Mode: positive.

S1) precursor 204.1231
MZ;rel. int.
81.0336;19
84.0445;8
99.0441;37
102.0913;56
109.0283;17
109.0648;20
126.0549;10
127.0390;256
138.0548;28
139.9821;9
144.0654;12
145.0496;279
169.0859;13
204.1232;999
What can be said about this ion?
Composition C9H18NO4+; not identified further. Confidence 1.00. Elutes at 0.7 min.
Fragment ions: 81.0336 = C5H5O+; 99.0441 = C5H7O2+; 102.0913 = C5H12NO+; 109.0283 = C6H5O2+; 109.0648 = C7H9O+; 127.0390 = C6H7O3+; 138.0548 = C7H8NO2+; 144.0654 = C6H10NO3+; 145.0496 = C6H9O4+; 169.0859 = C9H13O3+; 204.1232 = C9H18NO4+ precursor

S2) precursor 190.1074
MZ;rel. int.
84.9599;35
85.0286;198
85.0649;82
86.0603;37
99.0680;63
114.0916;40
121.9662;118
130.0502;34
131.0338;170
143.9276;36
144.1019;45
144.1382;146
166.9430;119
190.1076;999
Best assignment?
Composition C8H16NO4+; not identified further. Confidence 0.98. Elutes at 0.7 min.
Fragment ions: 85.0286 = C4H5O2+; 85.0649 = C5H9O+; 86.0603 = C4H8NO+; 114.0916 = C6H12NO+; 130.0502 = C5H8NO3+; 131.0338 = C5H7O4+; 144.1019 = C7H14NO2+; 190.1076 = C8H16NO4+ precursor

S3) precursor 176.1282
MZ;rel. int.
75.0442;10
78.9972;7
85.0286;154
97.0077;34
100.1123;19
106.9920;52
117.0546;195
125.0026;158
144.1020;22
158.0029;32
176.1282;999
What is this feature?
Composition C8H18NO3+; not identified further. Confidence 1.00. Elutes at 0.8 min.
Candidates for C8H18NO3 [M]+, with the chance of each: [(2R)-2-hydroxy-4-methoxy-4-oxobutyl]-trimethylazanium, COC(=O)CC(O)C[N+](C)(C)C, p=0.10; (3-carboxy-2-methoxypropyl)-trimethylazanium, COC(CC(=O)O)C[N+](C)(C)C, p=0.03; none of these, p=0.87
Fragment ions: 75.0442 = C3H7O2+; 85.0286 = C4H5O2+; 100.1123 = C6H14N+; 117.0546 = C5H9O3+; 144.1020 = C7H14NO2+; 176.1282 = C8H18NO3+ precursor

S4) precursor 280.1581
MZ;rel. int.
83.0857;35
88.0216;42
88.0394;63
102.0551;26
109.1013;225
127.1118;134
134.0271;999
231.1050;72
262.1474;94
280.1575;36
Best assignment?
Ion C12H26NO4S+, likely [M+H]+ of C12H25NO4S; structure open. Class: Carboxylic acids and derivatives. Confidence 0.84. Elutes at 3.3 min.
Fragment ions: 88.0216 = C3H6NS+; 88.0394 = C3H6NO2+; 109.1013 = C8H13+; 127.1118 = C8H15O+; 134.0271 = C4H8NO2S+; 231.1050 = C11H19O3S+; 262.1474 = C12H24NO3S+; 280.1575 = C12H26NO4S+ precursor

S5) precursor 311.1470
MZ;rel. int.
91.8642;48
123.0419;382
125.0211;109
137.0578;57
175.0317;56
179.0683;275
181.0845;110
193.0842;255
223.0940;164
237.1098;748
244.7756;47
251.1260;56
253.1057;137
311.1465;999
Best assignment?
Ion C14H24NaO6+, likely [M+Na]+ of C14H24O6; structure open. Confidence 0.96. Elutes at 4.3 min.
Fragment ions: 125.0211 = C4H6NaO3+; 223.0940 = C10H16NaO4+; 251.1260 = C12H20NaO4+; 253.1057 = C11H18NaO5+; 311.1465 = C14H24NaO6+ precursor

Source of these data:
Study organism: Coral
Mass spectrometer: Q Exactive
Data set: Coral Organelles
Keywords: Coral, non-targted metabolomics
